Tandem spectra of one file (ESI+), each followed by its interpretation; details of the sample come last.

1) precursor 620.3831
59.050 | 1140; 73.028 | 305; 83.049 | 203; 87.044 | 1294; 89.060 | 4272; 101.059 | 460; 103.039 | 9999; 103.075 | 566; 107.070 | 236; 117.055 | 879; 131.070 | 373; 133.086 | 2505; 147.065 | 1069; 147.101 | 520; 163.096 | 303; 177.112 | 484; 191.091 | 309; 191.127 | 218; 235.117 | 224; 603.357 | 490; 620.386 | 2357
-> Likely formula C27H54O14 ([M+NH4]+, ion C27H58NO14+). It comes off at 264 s.
Fragment ions: 59.050 C3H7O+; 87.044 C4H7O2+; 89.060 C4H9O2+; 101.059 C5H9O2+; 103.039 C4H7O3+; 103.075 C5H11O2+; 117.055 C5H9O3+; 133.086 C6H13O3+; 147.065 C6H11O4+; 147.101 C7H15O3+; 177.112 C8H17O4+; 603.357 C27H55O14+ loss of NH3; 620.386 C27H58NO14+ precursor

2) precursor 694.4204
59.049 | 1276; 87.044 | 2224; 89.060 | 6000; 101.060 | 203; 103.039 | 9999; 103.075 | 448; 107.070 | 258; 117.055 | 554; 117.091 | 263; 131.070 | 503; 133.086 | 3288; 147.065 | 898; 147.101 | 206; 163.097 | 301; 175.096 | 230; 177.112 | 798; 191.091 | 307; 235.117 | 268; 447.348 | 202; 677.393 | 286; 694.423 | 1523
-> Likely formula C30H60O16 ([M+NH4]+, ion C30H64NO16+). It comes off at 256 s.
Fragment ions: 59.049 C3H7O+; 87.044 C4H7O2+; 89.060 C4H9O2+; 103.039 C4H7O3+; 103.075 C5H11O2+; 117.055 C5H9O3+; 131.070 C6H11O3+; 133.086 C6H13O3+; 147.065 C6H11O4+; 177.112 C8H17O4+; 694.423 C30H64NO16+ precursor
Structure candidates for C30H60O16 [M+NH4]+, most likely first: 11% CCOC(=O)COCCOCCOCCOCCOCCOCCOCCOCCOCCOCCOCCOCCOCCO (in silico); 4% COCCOCCOCCOCCOCCOCCOCCOCCOCCOCCOCCOCCOCCOCC(=O)OC; 85% something else

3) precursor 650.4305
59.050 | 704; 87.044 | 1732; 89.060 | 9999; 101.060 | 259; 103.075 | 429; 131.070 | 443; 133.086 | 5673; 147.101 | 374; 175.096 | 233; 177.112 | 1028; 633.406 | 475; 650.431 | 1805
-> Likely formula C29H60O14 ([M+NH4]+, ion C29H64NO14+). It comes off at 267 s.
Fragment ions: 59.050 C3H7O+; 87.044 C4H7O2+; 89.060 C4H9O2+; 103.075 C5H11O2+; 131.070 C6H11O3+; 133.086 C6H13O3+; 177.112 C8H17O4+; 633.406 C29H61O14+ loss of NH3; 650.431 C29H64NO14+ precursor

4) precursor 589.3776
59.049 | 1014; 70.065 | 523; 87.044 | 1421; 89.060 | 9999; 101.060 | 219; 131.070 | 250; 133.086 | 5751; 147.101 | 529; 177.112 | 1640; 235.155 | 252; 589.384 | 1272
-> Ion formula C27H57O13+; adduct and structure open. It comes off at 258 s.
Fragment ions: 59.049 C3H7O+; 87.044 C4H7O2+; 89.060 C4H9O2+; 133.086 C6H13O3+; 147.101 C7H15O3+; 177.112 C8H17O4+; 589.384 C27H57O13+ precursor

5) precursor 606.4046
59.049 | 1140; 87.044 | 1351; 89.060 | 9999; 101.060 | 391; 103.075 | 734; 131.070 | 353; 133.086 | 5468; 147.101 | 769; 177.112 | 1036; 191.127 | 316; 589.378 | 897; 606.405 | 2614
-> Likely formula C27H56O13 ([M+NH4]+, ion C27H60NO13+). Likely class: Organooxygen compounds. It comes off at 257 s.
Fragment ions: 59.049 C3H7O+; 87.044 C4H7O2+; 89.060 C4H9O2+; 103.075 C5H11O2+; 133.086 C6H13O3+; 147.101 C7H15O3+; 177.112 C8H17O4+; 589.378 C27H57O13+ loss of NH3; 606.405 C27H60NO13+ precursor

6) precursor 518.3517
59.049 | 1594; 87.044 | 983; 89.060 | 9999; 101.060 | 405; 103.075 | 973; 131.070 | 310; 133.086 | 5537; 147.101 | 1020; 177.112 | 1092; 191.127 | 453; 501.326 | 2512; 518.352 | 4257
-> Likely formula C23H48O11 ([M+NH4]+, ion C23H52NO11+). Likely class: Organooxygen compounds. It comes off at 241 s.
Fragment ions: 59.049 C3H7O+; 87.044 C4H7O2+; 89.060 C4H9O2+; 101.060 C5H9O2+; 103.075 C5H11O2+; 133.086 C6H13O3+; 147.101 C7H15O3+; 177.112 C8H17O4+; 191.127 C9H19O4+; 501.326 C23H49O11+ loss of NH3; 518.352 C23H52NO11+ precursor

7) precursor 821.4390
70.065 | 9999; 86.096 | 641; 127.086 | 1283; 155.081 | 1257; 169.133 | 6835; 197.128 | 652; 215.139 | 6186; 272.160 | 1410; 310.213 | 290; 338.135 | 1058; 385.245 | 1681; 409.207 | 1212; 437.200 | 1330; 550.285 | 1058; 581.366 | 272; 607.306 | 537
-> Likely formula C38H60N8O12 ([M+H]+, ion C38H61N8O12+). It comes off at 247 s.
Fragment ions: 70.065 C4H8N+; 86.096 C5H12N+; 127.086 C6H11N2O+; 155.081 C7H11N2O2+; 169.133 C9H17N2O+; 197.128 C10H17N2O2+; 215.139 C10H19N2O3+; 272.160 C12H22N3O4+; 607.306 C28H43N6O9+
Structure candidates for C38H60N8O12 [M+H]+, most likely first: 19% CC(C)CC(NC(=O)C(NC(=O)C1CCCN1C(=O)C(CCC(=O)O)NC(=O)C1CCC(=O)N1)C(C)C)C(=O)NCC(=O)N1CCCC1C(=O)NC(C(=O)O)C(C)C (in silico); 81% something else

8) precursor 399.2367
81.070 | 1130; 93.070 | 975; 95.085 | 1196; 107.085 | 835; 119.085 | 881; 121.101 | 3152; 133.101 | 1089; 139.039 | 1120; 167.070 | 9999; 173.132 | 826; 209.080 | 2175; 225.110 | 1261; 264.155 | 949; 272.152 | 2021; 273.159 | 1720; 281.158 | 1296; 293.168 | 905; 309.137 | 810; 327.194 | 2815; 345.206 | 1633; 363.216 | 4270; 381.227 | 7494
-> Tentative composition C21H35O7+. It comes off at 276 s.
Fragment ions: 81.070 C6H9+; 93.070 C7H9+; 95.085 C7H11+; 107.085 C8H11+; 119.085 C9H11+; 121.101 C9H13+; 133.101 C10H13+; 139.039 C7H7O3+; 167.070 C9H11O3+; 173.132 C13H17+; 209.080 C11H13O4+ loss of C10H22O3; 281.158 C12H25O7+ loss of C9H10; 327.194 C21H27O3+ loss of H8O4; 345.206 C21H29O4+ loss of 3 H2O; 363.216 C21H31O5+ loss of 2 H2O; 381.227 C21H33O6+ loss of H2O

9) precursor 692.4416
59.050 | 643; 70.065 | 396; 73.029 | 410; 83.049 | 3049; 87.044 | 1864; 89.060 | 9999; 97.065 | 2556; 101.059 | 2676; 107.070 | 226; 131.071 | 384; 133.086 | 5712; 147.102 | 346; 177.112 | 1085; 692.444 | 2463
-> Likely formula C31H62O15 ([M+NH4]+, ion C31H66NO15+). It comes off at 260 s.
Fragment ions: 59.050 C3H7O+; 73.029 C3H5O2+; 83.049 C5H7O+; 87.044 C4H7O2+; 89.060 C4H9O2+; 97.065 C6H9O+; 101.059 C5H9O2+; 133.086 C6H13O3+; 177.112 C8H17O4+; 692.444 C31H66NO15+ precursor
Structure candidates for C31H62O15 [M+NH4]+, most likely first: 25% C=CCOCCOCCOCCOCCOCCOCCOCCOCCOCCOCCOCCOCCOCCOCCO; 20% CC(C)(C)OC(=O)CCOCCOCCOCCOCCOCCOCCOCCOCCOCCOCCOCCOCCO; 5% COC(=O)CCOCCOCCOCCOCCOCCOCCOCCOCCOCCOCCOCCOCCOC(C)C; 50% something else

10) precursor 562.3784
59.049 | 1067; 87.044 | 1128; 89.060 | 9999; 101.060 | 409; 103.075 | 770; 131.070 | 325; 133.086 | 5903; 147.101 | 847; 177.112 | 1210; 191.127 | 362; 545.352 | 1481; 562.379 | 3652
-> Likely formula C25H52O12 ([M+NH4]+, ion C25H56NO12+). It comes off at 250 s.
Fragment ions: 59.049 C3H7O+; 87.044 C4H7O2+; 89.060 C4H9O2+; 101.060 C5H9O2+; 103.075 C5H11O2+; 133.086 C6H13O3+; 147.101 C7H15O3+; 177.112 C8H17O4+; 545.352 C25H53O12+ loss of NH3; 562.379 C25H56NO12+ precursor
Structure candidates for C25H52O12 [M+NH4]+, most likely first: 6% CC(C)OCCOCCOCCOCCOCCOCCOCCOCCOCCOCCOCCO; 5% CCOCCOCCOCCOCCOCCOCCOCCOCCOCCOCCOCCOC; 4% CC(COCCOCCOCCOCCOCCO)OCC(C)OCC(C)OCCOCCOCCO (in silico); 85% something else

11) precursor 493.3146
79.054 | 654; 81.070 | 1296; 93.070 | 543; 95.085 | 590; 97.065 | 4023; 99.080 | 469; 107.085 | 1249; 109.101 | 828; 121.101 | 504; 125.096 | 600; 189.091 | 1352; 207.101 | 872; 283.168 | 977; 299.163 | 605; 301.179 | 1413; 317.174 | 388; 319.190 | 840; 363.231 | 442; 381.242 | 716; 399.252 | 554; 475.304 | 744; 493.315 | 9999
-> Ion formula C28H45O7+; adduct and structure open. It comes off at 279 s.
Fragment ions: 79.054 C6H7+; 81.070 C6H9+; 93.070 C7H9+; 95.085 C7H11+; 97.065 C6H9O+; 99.080 C6H11O+; 107.085 C8H11+; 109.101 C8H13+; 121.101 C9H13+; 125.096 C8H13O+; 189.091 C12H13O2+; 207.101 C12H15O3+; 301.179 C19H25O3+ loss of C9H20O4; 317.174 C19H25O4+ loss of C9H20O3; 319.190 C19H27O4+ loss of C9H18O3; 363.231 C25H31O2+ loss of C3H14O5; 381.242 C25H33O3+ loss of C3H12O4; 399.252 C25H35O4+ loss of C3H10O3; 475.304 C28H43O6+ loss of H2O; 493.315 C28H45O7+ precursor

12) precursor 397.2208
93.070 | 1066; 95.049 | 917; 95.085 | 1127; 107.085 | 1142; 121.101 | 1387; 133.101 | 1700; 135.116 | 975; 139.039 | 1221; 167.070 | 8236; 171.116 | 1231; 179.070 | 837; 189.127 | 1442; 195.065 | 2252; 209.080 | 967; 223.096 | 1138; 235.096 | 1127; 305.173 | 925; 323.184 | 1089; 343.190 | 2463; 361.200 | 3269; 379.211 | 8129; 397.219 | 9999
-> Ion formula C21H33O7+; adduct and structure open. It comes off at 241 s.
Fragment ions: 93.070 C7H9+; 95.049 C6H7O+; 95.085 C7H11+; 107.085 C8H11+; 121.101 C9H13+; 133.101 C10H13+; 135.116 C10H15+; 139.039 C7H7O3+; 167.070 C9H11O3+; 171.116 C13H15+; 179.070 C10H11O3+; 189.127 C13H17O+; 195.065 C10H11O4+; 209.080 C11H13O4+ loss of C10H20O3; 223.096 C12H15O4+ loss of C9H18O3; 235.096 C13H15O4+ loss of C8H18O3; 305.173 C18H25O4+ loss of C3H8O3; 323.184 C18H27O5+ loss of C3H6O2; 343.190 C21H27O4+ loss of 3 H2O; 361.200 C21H29O5+ loss of 2 H2O; 379.211 C21H31O6+ loss of H2O; 397.219 C21H33O7+ precursor

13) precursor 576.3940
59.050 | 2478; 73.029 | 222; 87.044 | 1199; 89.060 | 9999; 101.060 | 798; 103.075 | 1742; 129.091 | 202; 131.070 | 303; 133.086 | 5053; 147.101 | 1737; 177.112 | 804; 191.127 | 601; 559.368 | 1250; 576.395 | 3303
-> Likely formula C26H54O12 ([M+NH4]+, ion C26H58NO12+). Likely class: Organooxygen compounds. It comes off at 269 s.
Fragment ions: 59.050 C3H7O+; 87.044 C4H7O2+; 89.060 C4H9O2+; 101.060 C5H9O2+; 103.075 C5H11O2+; 133.086 C6H13O3+; 147.101 C7H15O3+; 177.112 C8H17O4+; 191.127 C9H19O4+; 559.368 C26H55O12+ loss of NH3; 576.395 C26H58NO12+ precursor
Structure candidates for C26H54O12 [M+NH4]+, most likely first: 21% COCCOCCOCCOCCOCCOCCOCCOCCOCCOCCOCCOC(C)C; 9% CCCOCCOCCOCCOCCOCCOCCOCCOCCOCCOCCOCCOC; 4% CCCOCCOCCOCCOCC(COCCOCCOCCOC)OCCOCCOCCOC; 66% something else

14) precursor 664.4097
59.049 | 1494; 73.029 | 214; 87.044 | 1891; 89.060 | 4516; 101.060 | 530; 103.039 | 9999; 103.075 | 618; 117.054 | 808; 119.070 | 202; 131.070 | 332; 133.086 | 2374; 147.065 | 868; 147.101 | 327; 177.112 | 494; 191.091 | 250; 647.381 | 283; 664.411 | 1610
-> Likely formula C29H58O15 ([M+NH4]+, ion C29H62NO15+). It comes off at 270 s.
Fragment ions: 59.049 C3H7O+; 87.044 C4H7O2+; 89.060 C4H9O2+; 101.060 C5H9O2+; 103.039 C4H7O3+; 103.075 C5H11O2+; 117.054 C5H9O3+; 133.086 C6H13O3+; 147.065 C6H11O4+; 177.112 C8H17O4+; 664.411 C29H62NO15+ precursor

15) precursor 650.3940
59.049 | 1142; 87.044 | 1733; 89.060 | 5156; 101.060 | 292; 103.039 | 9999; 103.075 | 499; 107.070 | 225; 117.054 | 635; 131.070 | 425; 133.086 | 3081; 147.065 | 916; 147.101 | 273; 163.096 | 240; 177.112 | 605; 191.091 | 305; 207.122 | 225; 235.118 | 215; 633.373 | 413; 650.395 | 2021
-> Likely formula C28H56O15 ([M+NH4]+, ion C28H60NO15+). It comes off at 250 s.
Fragment ions: 59.049 C3H7O+; 87.044 C4H7O2+; 89.060 C4H9O2+; 103.039 C4H7O3+; 103.075 C5H11O2+; 117.054 C5H9O3+; 131.070 C6H11O3+; 133.086 C6H13O3+; 147.065 C6H11O4+; 177.112 C8H17O4+; 650.395 C28H60NO15+ precursor
Structure candidates for C28H56O15 [M+NH4]+, most likely first: 6% CCOC(=O)COCCOCCOCCOCCOCCOCCOCCOCCOCCOCCOCCOCCO (in silico); 4% COC(=O)CCOCCOCCOCCOCCOCCOCCOCCOCCOCCOCCOCCOCCO; 90% something else

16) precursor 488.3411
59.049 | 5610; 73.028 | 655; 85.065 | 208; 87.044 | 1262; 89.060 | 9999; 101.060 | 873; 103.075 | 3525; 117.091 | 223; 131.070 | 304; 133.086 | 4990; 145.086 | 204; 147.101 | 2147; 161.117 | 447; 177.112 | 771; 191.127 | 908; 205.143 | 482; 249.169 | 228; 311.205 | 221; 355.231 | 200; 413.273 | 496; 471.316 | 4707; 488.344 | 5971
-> Likely formula C22H46O10 ([M+NH4]+, ion C22H50NO10+). It comes off at 249 s.
Fragment ions: 59.049 C3H7O+; 73.028 C3H5O2+; 87.044 C4H7O2+; 89.060 C4H9O2+; 101.060 C5H9O2+; 103.075 C5H11O2+; 133.086 C6H13O3+; 147.101 C7H15O3+; 161.117 C8H17O3+; 177.112 C8H17O4+; 191.127 C9H19O4+; 205.143 C10H21O4+; 413.273 C19H41O9+ loss of C3H9NO; 471.316 C22H47O10+ loss of NH3; 488.344 C22H50NO10+ precursor
Structure candidates for C22H46O10 [M+NH4]+, most likely first: 28% CCCOCCOCCOCCOCCOCCOCCOCCOCCOCCOC; 11% COCCOCCOCCOCCOCCOCCOCCOCCOCCOC(C)C; 61% something else

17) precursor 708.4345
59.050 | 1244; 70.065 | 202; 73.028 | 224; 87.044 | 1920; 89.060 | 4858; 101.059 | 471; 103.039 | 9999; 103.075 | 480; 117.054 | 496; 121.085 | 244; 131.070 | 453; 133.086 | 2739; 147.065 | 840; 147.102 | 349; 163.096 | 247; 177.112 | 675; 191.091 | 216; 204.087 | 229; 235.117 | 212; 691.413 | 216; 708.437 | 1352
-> Likely formula C31H62O16 ([M+NH4]+, ion C31H66NO16+). It comes off at 277 s.
Fragment ions: 59.050 C3H7O+; 87.044 C4H7O2+; 89.060 C4H9O2+; 101.059 C5H9O2+; 103.039 C4H7O3+; 103.075 C5H11O2+; 117.054 C5H9O3+; 131.070 C6H11O3+; 133.086 C6H13O3+; 147.065 C6H11O4+; 177.112 C8H17O4+; 708.437 C31H66NO16+ precursor

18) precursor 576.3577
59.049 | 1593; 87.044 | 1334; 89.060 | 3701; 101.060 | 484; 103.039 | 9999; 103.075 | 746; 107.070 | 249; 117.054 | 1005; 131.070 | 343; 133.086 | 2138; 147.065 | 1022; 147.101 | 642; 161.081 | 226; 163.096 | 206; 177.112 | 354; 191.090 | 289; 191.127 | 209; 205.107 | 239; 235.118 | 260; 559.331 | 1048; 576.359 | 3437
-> Likely formula C25H50O13 ([M+NH4]+, ion C25H54NO13+). It comes off at 256 s.
Fragment ions: 59.049 C3H7O+; 87.044 C4H7O2+; 89.060 C4H9O2+; 101.060 C5H9O2+; 103.039 C4H7O3+; 103.075 C5H11O2+; 117.054 C5H9O3+; 133.086 C6H13O3+; 147.065 C6H11O4+; 147.101 C7H15O3+; 559.331 C25H51O13+ loss of NH3; 576.359 C25H54NO13+ precursor

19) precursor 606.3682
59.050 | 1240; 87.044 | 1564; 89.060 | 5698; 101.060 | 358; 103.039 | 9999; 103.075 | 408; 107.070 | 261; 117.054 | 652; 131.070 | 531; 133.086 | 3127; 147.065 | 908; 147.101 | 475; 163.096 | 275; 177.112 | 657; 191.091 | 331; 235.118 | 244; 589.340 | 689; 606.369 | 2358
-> Likely formula C26H52O14 ([M+NH4]+, ion C26H56NO14+). It comes off at 242 s.
Fragment ions: 59.050 C3H7O+; 87.044 C4H7O2+; 89.060 C4H9O2+; 103.039 C4H7O3+; 103.075 C5H11O2+; 117.054 C5H9O3+; 131.070 C6H11O3+; 133.086 C6H13O3+; 147.065 C6H11O4+; 147.101 C7H15O3+; 177.112 C8H17O4+; 606.369 C26H56NO14+ precursor
Structure candidates for C26H52O14 [M+NH4]+, most likely first: 11% CCOC(=O)COCCOCCOCCOCCOCCOCCOCCOCCOCCOCCOCCO (in silico); 6% COC(=O)CCOCCOCCOCCOCCOCCOCCOCCOCCOCCOCCOCCO; 83% something else

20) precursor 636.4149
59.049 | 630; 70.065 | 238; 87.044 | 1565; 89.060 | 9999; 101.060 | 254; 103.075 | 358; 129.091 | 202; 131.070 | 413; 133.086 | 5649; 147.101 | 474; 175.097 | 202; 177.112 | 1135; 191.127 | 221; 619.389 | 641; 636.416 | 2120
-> Likely formula C28H58O14 ([M+NH4]+, ion C28H62NO14+). Likely class: Organooxygen compounds. It comes off at 244 s.
Fragment ions: 59.049 C3H7O+; 87.044 C4H7O2+; 89.060 C4H9O2+; 131.070 C6H11O3+; 133.086 C6H13O3+; 147.101 C7H15O3+; 177.112 C8H17O4+; 619.389 C28H59O14+ loss of NH3; 636.416 C28H62NO14+ precursor
Structure candidates for C28H58O14 [M+NH4]+, most likely first: 19% CCOCCOCCOCCOCCOCCOCCOCCOCCOCCOCCOCCOCCOCCO; 13% OCCOCCOCCOCCOCCOCCOCCCCOCCOCCOCCOCCOCCOCCO (in silico); 68% something else

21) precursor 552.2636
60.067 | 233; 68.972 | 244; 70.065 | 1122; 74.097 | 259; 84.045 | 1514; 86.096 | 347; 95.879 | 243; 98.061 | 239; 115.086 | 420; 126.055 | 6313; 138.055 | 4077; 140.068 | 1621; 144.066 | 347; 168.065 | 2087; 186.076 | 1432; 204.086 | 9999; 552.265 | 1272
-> Ion formula C24H42NO13+; adduct and structure open. It comes off at 246 s.
Fragment ions: 70.065 C4H8N+; 84.045 C4H6NO+; 126.055 C6H8NO2+; 138.055 C7H8NO2+; 168.065 C8H10NO3+; 186.076 C8H12NO4+; 204.086 C8H14NO5+; 552.265 C24H42NO13+ precursor

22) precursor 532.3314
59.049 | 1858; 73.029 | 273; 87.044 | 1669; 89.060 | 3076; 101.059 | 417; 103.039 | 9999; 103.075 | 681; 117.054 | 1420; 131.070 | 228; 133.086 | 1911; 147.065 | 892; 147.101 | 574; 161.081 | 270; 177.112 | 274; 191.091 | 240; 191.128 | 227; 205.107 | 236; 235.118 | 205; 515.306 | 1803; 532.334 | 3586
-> Likely formula C23H46O12 ([M+NH4]+, ion C23H50NO12+). Likely class: Carboxylic acids and derivatives. It comes off at 246 s.
Fragment ions: 59.049 C3H7O+; 87.044 C4H7O2+; 89.060 C4H9O2+; 101.059 C5H9O2+; 103.039 C4H7O3+; 103.075 C5H11O2+; 117.054 C5H9O3+; 133.086 C6H13O3+; 147.065 C6H11O4+; 147.101 C7H15O3+; 515.306 C23H47O12+ loss of NH3; 532.334 C23H50NO12+ precursor

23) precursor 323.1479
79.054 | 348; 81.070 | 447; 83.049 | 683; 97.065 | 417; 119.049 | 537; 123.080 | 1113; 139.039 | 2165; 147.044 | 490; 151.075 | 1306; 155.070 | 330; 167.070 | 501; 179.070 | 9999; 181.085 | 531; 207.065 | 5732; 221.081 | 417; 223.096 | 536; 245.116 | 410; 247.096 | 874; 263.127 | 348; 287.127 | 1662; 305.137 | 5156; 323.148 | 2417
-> Ion formula C17H23O6+; adduct and structure open. It comes off at 263 s.
Fragment ions: 81.070 C6H9+; 83.049 C5H7O+; 97.065 C6H9O+; 119.049 C8H7O+; 123.080 C8H11O+; 139.039 C7H7O3+ loss of C10H16O3; 147.044 C9H7O2+ loss of C8H16O4; 151.075 C9H11O2+ loss of C8H12O4; 167.070 C9H11O3+ loss of C8H12O3; 179.070 C10H11O3+ loss of C7H12O3; 181.085 C10H13O3+ loss of C7H10O3; 207.065 C11H11O4+ loss of C6H12O2; 221.081 C12H13O4+ loss of C5H10O2; 223.096 C12H15O4+ loss of C5H8O2; 245.116 C15H17O3+ loss of C2H6O3; 247.096 C14H15O4+ loss of C3H8O2; 287.127 C17H19O4+ loss of 2 H2O; 305.137 C17H21O5+ loss of H2O; 323.148 C17H23O6+ precursor

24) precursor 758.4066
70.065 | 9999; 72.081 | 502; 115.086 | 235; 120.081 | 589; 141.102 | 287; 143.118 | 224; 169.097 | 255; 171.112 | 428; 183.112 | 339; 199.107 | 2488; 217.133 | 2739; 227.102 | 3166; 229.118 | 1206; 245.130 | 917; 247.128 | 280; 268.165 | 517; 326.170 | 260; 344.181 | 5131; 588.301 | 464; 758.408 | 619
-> Likely formula C37H55N7O10 ([M+H]+, ion C37H56N7O10+). It comes off at 248 s.
Fragment ions: 70.065 C4H8N+; 72.081 C4H10N+; 120.081 C8H10N+; 171.112 C8H15N2O2+; 199.107 C9H15N2O3+; 217.133 C13H17N2O+; 227.102 C10H15N2O4+; 229.118 C10H17N2O4+; 268.165 C13H22N3O3+; 344.181 C15H26N3O6+; 588.301 C29H42N5O8+ loss of C8H14N2O2; 758.408 C37H56N7O10+ precursor
Structure candidates for C37H55N7O10 [M+H]+, most likely first: 19% CC(NC(=O)C(N)C(C)C)C(=O)N1CCCC1C(=O)NC(Cc1ccccc1)C(=O)N1CCCC1C(=O)NC(CCC(=O)O)C(=O)NC(C(=O)O)C(C)C (in silico); 81% something else

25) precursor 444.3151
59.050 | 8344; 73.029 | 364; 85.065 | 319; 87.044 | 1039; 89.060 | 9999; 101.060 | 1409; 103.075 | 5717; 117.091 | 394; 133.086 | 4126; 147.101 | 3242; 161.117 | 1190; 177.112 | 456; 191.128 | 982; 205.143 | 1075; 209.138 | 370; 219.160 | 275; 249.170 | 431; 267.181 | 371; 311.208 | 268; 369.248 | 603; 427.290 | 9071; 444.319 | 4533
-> Likely formula C20H42O9 ([M+NH4]+, ion C20H46NO9+). It comes off at 240 s.
Fragment ions: 59.050 C3H7O+; 87.044 C4H7O2+; 89.060 C4H9O2+; 101.060 C5H9O2+; 103.075 C5H11O2+; 133.086 C6H13O3+; 147.101 C7H15O3+; 161.117 C8H17O3+; 177.112 C8H17O4+; 191.128 C9H19O4+; 205.143 C10H21O4+; 369.248 C17H37O8+ loss of C3H9NO; 427.290 C20H43O9+ loss of NH3; 444.319 C20H46NO9+ precursor

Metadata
Organisms in the study include: Phaeomoniella chlamydospora, Phaeoacremonium aleophilum, Eutypa lata
Acquired on: Q Exactive
Sample: material: fungal culture extract
Dataset: Fungal Siderophores
